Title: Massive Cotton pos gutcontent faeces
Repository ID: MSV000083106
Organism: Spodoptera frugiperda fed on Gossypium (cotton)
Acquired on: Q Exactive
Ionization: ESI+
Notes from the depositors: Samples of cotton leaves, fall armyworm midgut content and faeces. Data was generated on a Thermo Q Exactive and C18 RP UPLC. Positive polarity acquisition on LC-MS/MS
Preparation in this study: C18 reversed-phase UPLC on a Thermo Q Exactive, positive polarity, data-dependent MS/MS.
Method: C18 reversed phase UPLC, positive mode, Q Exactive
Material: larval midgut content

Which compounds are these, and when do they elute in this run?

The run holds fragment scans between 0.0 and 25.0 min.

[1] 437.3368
55.0549 ... 0.067 C4H7+
69.0704 ... 0.141 C5H9+
81.0704 ... 0.192 C6H9+
83.0610 ... 0.216 C4H7N2+
83.0860 ... 0.117 C6H11+
84.0450 ... 0.286 C4H6NO+
95.0858 ... 0.240 C7H11+
97.0467 ... 0.058
97.1016 ... 0.092 C7H13+
101.0713 ... 0.235 C4H9N2O+
102.0555 ... 0.068 C4H8NO2+
109.1017 ... 0.164 C8H13+
123.1170 ... 0.122 C9H15+
129.0660 ... 0.918 C5H9N2O2+
130.0500 ... 0.787 C5H8NO3+
147.0764 ... 1.000 C5H11N2O3+
151.1486 ... 0.058 C11H19+
221.9195 ... 0.074
291.2676 ... 0.235
386.8330 ... 0.061
420.3092 ... 0.074
437.3368 ... 0.109 precursor
Identity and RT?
Ion C25H45N2O4+, likely [M+H]+ of C25H44N2O4; structure open. (p = 0.93). RT = 13.6 min

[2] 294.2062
69.0708 ... 0.064 C5H9+
73.9104 ... 0.061
81.0704 ... 0.616 C6H9+
83.0244 ... 0.066
93.0700 ... 0.062 C7H9+
95.0495 ... 0.171 C6H7O+
95.0861 ... 0.539 C7H11+
107.0858 ... 0.147 C8H11+
109.1015 ... 0.383 C8H13+
121.1014 ... 0.255 C9H13+
123.1169 ... 0.080 C9H15+
134.9593 ... 0.066
135.1172 ... 0.218 C10H15+
137.1324 ... 0.174 C10H17+
163.1125 ... 0.065 C11H15O+
177.1635 ... 0.075 C13H21+
191.1795 ... 1.000 C14H23+
201.1639 ... 0.122 C15H21+ (C2H7NO3 lost)
219.1743 ... 0.386 C15H23O+ (C2H5NO2 lost)
294.2064 ... 0.581 precursor
Identity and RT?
Ion formula C17H28NO3+; adduct and structure open. (p = 1.00). RT = 13.9 min

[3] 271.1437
96.0811 ... 0.023 C6H10N+
106.0655 ... 0.012
108.0813 ... 0.066 C7H10N+
172.0759 ... 0.016
181.1018 ... 0.011
186.0914 ... 0.011
197.0834 ... 0.042 C13H11NO+•
198.1278 ... 0.052 C14H16N+ (C2H3NO2 lost)
199.0865 ... 0.022 C12H11N2O+ (C4H8O lost)
211.0992 ... 0.092 C14H13NO+•
213.1018 ... 0.035
214.1099 ... 0.033
215.1545 ... 0.062 C14H19N2+ (C2O2 lost)
226.1228 ... 0.414 C15H16NO+ (CH3NO lost)
227.1172 ... 0.016
228.1258 ... 0.244 C14H16N2O+•
242.1042 ... 0.018
243.1492 ... 0.284 C15H19N2O+ (CO lost)
253.1339 ... 0.050 C16H17N2O+ (H2O lost)
254.1168 ... 0.013
256.1207 ... 0.112 C15H16N2O2+•
271.1440 ... 1.000 precursor
Identity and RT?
Ion C16H19N2O2+, likely [M+H]+ of C16H18N2O2; structure open. (p = 0.92). RT = 12.7 min

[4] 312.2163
60.0451 ... 0.110 C2H6NO+
67.0548 ... 0.039 C5H7+
69.0705 ... 0.054 C5H9+
81.0705 ... 0.152 C6H9+
83.0861 ... 0.024 C6H11+
88.0398 ... 0.045 C3H6NO2+
95.0860 ... 0.111 C7H11+
97.1016 ... 0.027 C7H13+
106.0503 ... 0.207 C3H8NO3+
109.0650 ... 0.025
109.1017 ... 0.059 C8H13+
123.1170 ... 0.034 C9H15+
133.1012 ... 0.031 C10H13+
142.0501 ... 0.024
163.1480 ... 0.017 C12H19+
165.1640 ... 0.017 C12H21+
179.1794 ... 0.023 C13H23+
189.1638 ... 0.050 C14H21+
207.1741 ... 0.064 C14H23O+
266.2112 ... 0.118
294.2060 ... 0.025 C17H28NO3+ (H2O lost)
312.2168 ... 1.000 precursor
What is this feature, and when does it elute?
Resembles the [M+H]+ spectrum of FA 20:2 amide of serine (m/z 396.3108); the precursor differs by -C6H12. (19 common, 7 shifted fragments) Likely C17H29NO4, observed as [M+H]+. Treat the relationship as a lead only. RT = 14.0 min

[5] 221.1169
55.0550 ... 0.013
57.0706 ... 0.112 C4H9+
81.0704 ... 0.016 C6H9+
83.0861 ... 0.037 C6H11+
95.0859 ... 0.024 C7H11+
109.1020 ... 0.014 C8H13+
116.9723 ... 0.020
122.8937 ... 0.015
125.0599 ... 0.048 C7H9O2+ (C6H8O lost)
133.1012 ... 0.036 C10H13+ (C3H4O3 lost)
137.0599 ... 0.183 C8H9O2+ (C5H8O lost)
148.0456 ... 0.036
151.1117 ... 0.039 C10H15O+ (C3H2O2 lost)
157.0519 ... 0.076
165.0547 ... 0.208 C9H9O3+ (C4H8 lost)
165.1275 ... 0.016 C11H17O+ (C2O2 lost)
175.0899 ... 0.031
175.1116 ... 0.027 C12H15O+ (CH2O2 lost)
193.1003 ... 0.086
193.1223 ... 0.337 C12H17O2+ (CO lost)
212.9267 ... 0.014
221.1173 ... 1.000 precursor
Identity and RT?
Ion formula C13H17O3+; adduct and structure open. (p = 1.00). RT = 13.3 min

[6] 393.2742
67.0549 ... 0.059 C5H7+
79.0548 ... 0.038 C6H7+
81.0704 ... 0.062 C6H9+
83.0609 ... 0.168 C4H7N2+
84.0450 ... 0.266 C4H6NO+
93.0704 ... 0.050 C7H9+
95.0859 ... 0.063 C7H11+
101.0715 ... 0.128 C4H9N2O+
102.0553 ... 0.036 C4H8NO2+
107.0859 ... 0.065 C8H11+
109.1015 ... 0.035 C8H13+
121.1010 ... 0.064 C9H13+
129.0661 ... 0.452 C5H9N2O2+
130.0501 ... 1.000 C5H8NO3+
147.0765 ... 0.426 C5H11N2O3+
149.1327 ... 0.047 C11H17+
155.0105 ... 0.036
217.0260 ... 0.040
229.1953 ... 0.037 C17H25+
247.2055 ... 0.102 C17H27O+
376.2470 ... 0.031
393.2732 ... 0.030 precursor
Which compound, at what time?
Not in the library, but it fragments like FA 20:3 amide of glutamine offset by -42.0470 = -C3H6. (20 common, 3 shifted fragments) Ion C22H37N2O4+, neutral C22H36N2O4. Most simply C3H6 fewer (shorter chain), position undetermined. Treat the relationship as a lead only. RT = 14.0 min

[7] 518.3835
52.0742 ... 0.050
57.9352 ... 0.047
60.0451 ... 0.447 C2H6NO+
64.9745 ... 0.048
83.0859 ... 0.058 C6H11+
85.0653 ... 0.088 C5H9O+
95.0858 ... 0.056 C7H11+
107.0856 ... 0.059 C8H11+
119.0495 ... 0.357 C8H7O+
128.1071 ... 0.500 C7H14NO+
217.8725 ... 0.090
217.8820 ... 0.051
258.0699 ... 0.047
264.1593 ... 0.633 C15H22NO3+
272.3258 ... 0.048
280.2635 ... 0.165 C18H34NO+
298.2739 ... 0.255 C18H36NO2+
364.3212 ... 0.056 C23H42NO2+
382.3313 ... 0.091 C23H44NO3+
420.2370 ... 0.054
500.3708 ... 0.093
518.3845 ... 1.000 precursor
Which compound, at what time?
Level 4: C31H52NO5+. RT = 13.0 min

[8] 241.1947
51.9982 ... 0.027
69.0704 ... 0.031
81.0705 ... 0.036 C6H9+
83.0862 ... 0.049 C6H11+
95.0860 ... 0.068 C7H11+
117.0702 ... 0.173 C9H9+
121.1015 ... 0.046 C9H13+
131.0857 ... 0.115 C10H11+
133.1013 ... 0.086 C10H13+
143.0854 ... 0.045 C11H11+ (C7H14 lost)
145.1010 ... 0.060 C11H13+ (C7H12 lost)
147.1168 ... 0.030
157.1016 ... 0.045 C12H13+ (C6H12 lost)
159.1169 ... 0.887 C12H15+ (C6H10 lost)
171.1170 ... 0.091 C13H15+ (C5H10 lost)
173.1325 ... 0.358 C13H17+ (C5H8 lost)
185.1329 ... 0.195 C14H17+ (C4H8 lost)
187.1484 ... 0.057 C14H19+ (C4H6 lost)
191.1104 ... 0.035
199.1481 ... 0.227 C15H19+ (C3H6 lost)
218.8354 ... 0.054
241.1950 ... 1.000 precursor
Which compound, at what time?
Ion formula C18H25+; adduct and structure open. (p = 1.00). RT = 13.6 min.
Chance of each structure: CC(C)c1ccc2c(c1)CCC1C(O)CCCC21C as [M+H-H2O]+ 45%; CC(C)c1ccc2c(c1)C=CC1CCCCC21C as [M+H]+ 3%; something else 52%

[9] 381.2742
67.9924 ... 0.059
81.0703 ... 0.107 C6H9+
83.0609 ... 0.162 C4H7N2+
84.0450 ... 0.269 C4H6NO+
95.0857 ... 0.052 C7H11+
97.9229 ... 0.045
101.0714 ... 0.065 C4H9N2O+
109.1015 ... 0.048 C8H13+
129.0660 ... 0.485 C5H9N2O2+
130.0499 ... 1.000 C5H8NO3+
147.0766 ... 0.421 C5H11N2O3+
203.0960 ... 0.049
217.1620 ... 0.092
235.2047 ... 0.070
286.7148 ... 0.050
Annotation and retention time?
Ion formula C21H37N2O4+; adduct and structure open. Likely class: Carboxylic acids and derivatives. (p = 0.98). RT = 14.2 min

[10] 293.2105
57.0343 ... 0.060 C3H5O+
67.0549 ... 0.057 C5H7+
81.0706 ... 0.058 C6H9+
91.0549 ... 0.053 C7H7+
93.0705 ... 0.059 C7H9+
95.0860 ... 0.103 C7H11+
105.0702 ... 0.038
107.0858 ... 0.053 C8H11+
109.1019 ... 0.041 C8H13+
117.0700 ... 0.065 C9H9+
119.0858 ... 0.087 C9H11+
121.1017 ... 0.041 C9H13+
131.0856 ... 0.037
133.1014 ... 0.039
145.1012 ... 0.067 C11H13+
164.9151 ... 0.037
203.1437 ... 0.058 C14H19O+ (C4H10O2 lost)
205.9292 ... 0.048
219.1743 ... 1.000 C15H23O+ (C3H6O2 lost)
228.9447 ... 0.067
275.2000 ... 0.183
293.2113 ... 0.069 precursor
Identity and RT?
Ion formula C18H29O3+; adduct and structure open. (p = 1.00). RT = 14.0 min

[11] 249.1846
81.0705 ... 0.115 C6H9+
95.0861 ... 0.100 C7H11+
107.0858 ... 0.059 C8H11+
109.1015 ... 0.064 C8H13+
111.0444 ... 0.150 C6H7O2+
119.0858 ... 0.054 C9H11+
121.1016 ... 0.073 C9H13+
133.1013 ... 0.081 C10H13+
135.1168 ... 0.055 C10H15+
137.0598 ... 1.000 C8H9O2+
137.1324 ... 0.056 C10H17+
147.1168 ... 0.078 C11H15+
151.0755 ... 0.053 C9H11O2+ (C7H14 lost)
161.0964 ... 0.135 C11H13O+ (C5H12O lost)
161.1323 ... 0.058 C12H17+ (C4H8O2 lost)
163.1118 ... 0.065 C11H15O+ (C5H10O lost)
175.1120 ... 0.141 C12H15O+ (C4H10O lost)
203.1795 ... 0.218 C15H23+ (CH2O2 lost)
213.1637 ... 0.082 C16H21+ (2 H2O lost)
221.1900 ... 0.068 C15H25O+ (CO lost)
231.1745 ... 0.254 C16H23O+ (H2O lost)
249.1846 ... 0.332 precursor
Identity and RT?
Ion formula C16H25O2+; adduct and structure open. (p = 0.99). RT = 13.5 min

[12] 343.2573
57.0705 ... 0.051 C4H9+
67.0549 ... 0.049 C5H7+
69.0704 ... 0.032
71.0862 ... 0.067 C5H11+
81.0704 ... 0.064 C6H9+
83.0609 ... 0.102 C4H7N2+
84.0449 ... 0.207 C4H6NO+
95.0164 ... 0.045
95.0859 ... 0.088 C7H11+
101.0713 ... 0.079 C4H9N2O+
109.1017 ... 0.059 C8H13+
123.1169 ... 0.034
129.0661 ... 0.406 C5H9N2O2+
130.0501 ... 1.000 C5H8NO3+
145.1014 ... 0.041 C11H13+
147.0764 ... 0.332 C5H11N2O3+
184.0732 ... 0.290 C9H12O4+•
197.1898 ... 0.046 C13H25O+
208.2059 ... 0.210 C14H26N+
214.2161 ... 0.109
325.2560 ... 0.045
343.2612 ... 0.052 precursor
What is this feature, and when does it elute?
Ion C18H35N2O4+, likely [M+H]+ of C18H34N2O4; structure open. Likely class: Carboxylic acids and derivatives. (p = 0.94). RT = 14.0 min

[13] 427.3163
67.0549 ... 0.028
69.0706 ... 0.025
81.0704 ... 0.036
83.0609 ... 0.128 C4H7N2+
84.0450 ... 0.216 C4H6NO+
95.0861 ... 0.035
97.1017 ... 0.043 C7H13+
101.0716 ... 0.116 C4H9N2O+
102.0553 ... 0.060 C4H8NO2+
123.1172 ... 0.038
129.0661 ... 0.513 C5H9N2O2+
130.0500 ... 1.000 C5H8NO3+
147.0766 ... 0.414 C5H11N2O3+
149.0451 ... 0.113 C5H9O5+
149.1333 ... 0.030
150.0445 ... 0.045
167.0557 ... 0.138
168.0551 ... 0.050
263.2368 ... 0.089 C18H31O+
280.2629 ... 0.029
392.2792 ... 0.070 C23H38NO4+ (H2O + NH3 lost)
409.3064 ... 0.271 C23H41N2O4+ (H2O lost)
Which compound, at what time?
Ion C23H43N2O5+, likely [M+H]+ of C23H42N2O5; structure open. Likely class: Carboxylic acids and derivatives. (p = 0.94). RT = 13.0 min

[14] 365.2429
67.0549 ... 0.045 C5H7+
69.0705 ... 0.040
81.0705 ... 1.000 C6H9+
83.0498 ... 0.148 C5H7O+
83.0609 ... 0.122 C4H7N2+
84.0450 ... 0.064 C4H6NO+
93.0706 ... 0.038
95.0861 ... 0.249 C7H11+
101.0713 ... 0.061 C4H9N2O+
107.0858 ... 0.086 C8H11+
109.1016 ... 0.221 C8H13+
121.1014 ... 0.083 C9H13+
129.0660 ... 0.906 C5H9N2O2+
130.0501 ... 0.143 C5H8NO3+
135.1168 ... 0.081 C10H15+
137.0961 ... 0.041 C9H13O+
137.1326 ... 0.220 C10H17+
147.0763 ... 0.147 C5H11N2O3+
161.1326 ... 0.061 C12H17+
165.9504 ... 0.042
201.1637 ... 0.075 C15H21+
219.1745 ... 0.164 C15H23O+
Which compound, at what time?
Ion C20H33N2O4+, likely [M+H]+ of C20H32N2O4; structure open. (p = 0.97). RT = 13.1 min

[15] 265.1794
55.9350 ... 0.078
57.0706 ... 0.181 C4H9+
67.0549 ... 0.077 C5H7+
81.0704 ... 0.068 C6H9+
95.0862 ... 0.160 C7H11+
107.0495 ... 1.000 C7H7O+
109.1014 ... 0.072 C8H13+
143.0958 ... 0.084
149.0598 ... 0.749 C9H9O2+
149.0962 ... 0.069 C10H13O+
167.0702 ... 0.224 C9H11O3+ (C7H14 lost)
169.9326 ... 0.112
182.9025 ... 0.161
183.9126 ... 0.224
201.9226 ... 0.106
208.1046 ... 0.072
218.9119 ... 0.066
218.9843 ... 0.082
219.0796 ... 0.093
225.0428 ... 0.087
241.9178 ... 0.203
265.1796 ... 0.176 precursor
Identity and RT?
Ion C16H25O3+, likely [M+H]+ of C16H24O3; structure open. (p = 0.95). RT = 14.0 min.
Chance of each structure for C16H24O3 [M+H]+: CCCCCCCOC(=O)CCc1ccc(O)cc1 (in silico) 15%; something else 85%

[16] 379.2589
67.0550 ... 0.045 C5H7+
79.0547 ... 0.085 C6H7+
81.0705 ... 0.067 C6H9+
83.0610 ... 0.157 C4H7N2+
84.0450 ... 0.333 C4H6NO+
93.0704 ... 0.116 C7H9+
95.0861 ... 0.047 C7H11+
101.0715 ... 0.120 C4H9N2O+
107.0859 ... 0.039 C8H11+
109.1015 ... 0.036 C8H13+
121.1015 ... 0.170 C9H13+
129.0661 ... 0.525 C5H9N2O2+
130.0501 ... 1.000 C5H8NO3+
133.1014 ... 0.029 C10H13+
135.1170 ... 0.102 C10H15+
145.1011 ... 0.030 C11H13+
147.0765 ... 0.547 C5H11N2O3+
149.1326 ... 0.050 C11H17+
215.1799 ... 0.116 C16H23+
217.1868 ... 0.033
233.1904 ... 0.085 C16H25O+
265.1407 ... 0.097
What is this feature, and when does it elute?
Level 3: related to FA 20:3 amide of glutamine, with -C4H8 (-56.0626 Da). 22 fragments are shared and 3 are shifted. That gives C21H34N2O4 ([M+H]+). Probably C4H8 fewer (shorter chain); the site is not known. RT = 13.4 min

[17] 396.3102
60.0451 ... 0.259 C2H6NO+
69.0705 ... 0.186 C5H9+
81.0705 ... 0.407 C6H9+
83.0861 ... 0.203 C6H11+
88.0398 ... 0.124 C3H6NO2+
95.0860 ... 0.580 C7H11+
97.1017 ... 0.165 C7H13+
106.0503 ... 1.000 C3H8NO3+
109.1015 ... 0.404 C8H13+
111.1171 ... 0.097 C8H15+
123.1170 ... 0.353 C9H15+
135.1170 ... 0.105 C10H15+
137.1326 ... 0.127 C10H17+
149.1326 ... 0.083 C11H17+
151.1480 ... 0.103 C11H19+
163.1480 ... 0.084 C12H19+
186.0763 ... 0.172 C8H12NO4+
193.1952 ... 0.117 C14H25+
203.1795 ... 0.104 C15H23+
273.2576 ... 0.149 C20H33+
291.2682 ... 0.329 C20H35O+
396.3108 ... 0.292 precursor
Which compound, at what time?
Ion formula C23H42NO4+; adduct and structure open. Likely class: Carboxylic acids and derivatives. (p = 0.99). RT = 14.1 min

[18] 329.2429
57.0706 ... 0.064 C4H9+
67.0547 ... 0.043 C5H7+
71.0859 ... 0.034 C5H11+
83.0608 ... 0.136 C4H7N2+
84.0449 ... 0.195 C4H6NO+
85.1017 ... 0.033 C6H13+
95.0860 ... 0.058 C7H11+
98.9845 ... 0.045
101.0713 ... 0.077 C4H9N2O+
102.0553 ... 0.050 C4H8NO2+
109.1015 ... 0.031 C8H13+
119.0075 ... 0.030
129.0660 ... 0.380 C5H9N2O2+
130.0500 ... 1.000 C5H8NO3+
143.0928 ... 0.027
147.0765 ... 0.279 C5H11N2O3+
183.1740 ... 0.073 C12H23O+
200.2008 ... 0.139 C12H26NO+
204.8042 ... 0.030
264.9042 ... 0.038
288.1671 ... 0.028
315.1330 ... 0.035
Identity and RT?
Level 2: C17H32N2O4 | [M+H]+ | CCCCCCCCCCCC(=O)NC(CCC(N)=O)C(=O)O Chain, branch and double-bond positions are not determined. RT = 13.2 min

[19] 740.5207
54.9656 ... 0.050
67.0548 ... 0.172 C5H7+
81.0705 ... 0.193 C6H9+
83.0910 ... 0.052
95.0860 ... 0.113 C7H11+
109.1015 ... 0.064 C8H13+
121.1014 ... 0.061 C9H13+
174.9992 ... 0.048
175.1478 ... 0.067 C13H19+
211.0444 ... 0.054
211.8967 ... 0.051
216.2750 ... 0.046
263.2365 ... 0.056
306.2775 ... 0.083
325.1884 ... 0.055
412.1528 ... 0.054
599.5036 ... 1.000 C39H67O4+
677.6812 ... 0.058
Identity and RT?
phosphatidylethanolamine; PE 36:4; C41H74NO8P; [M+H]+. RT = 13.8 min

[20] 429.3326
83.0609 ... 0.159 C4H7N2+
84.0450 ... 0.178 C4H6NO+
129.0662 ... 0.486 C5H9N2O2+
130.0501 ... 1.000 C5H8NO3+
147.0765 ... 0.360 C5H11N2O3+
165.0916 ... 0.134 C10H13O2+
239.9035 ... 0.064
240.9449 ... 0.064
282.2783 ... 0.071
283.7334 ... 0.061
304.1205 ... 0.065
338.4153 ... 0.067
353.0879 ... 0.066
394.2947 ... 0.069 C23H40NO4+ (H2O + NH3 lost)
411.3218 ... 0.265 C23H43N2O4+ (H2O lost)
414.8748 ... 0.071
Annotation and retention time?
Ion C23H45N2O5+, likely [M+H]+ of C23H44N2O5; structure open. Likely class: Carboxylic acids and derivatives. (p = 0.95). RT = 13.7 min
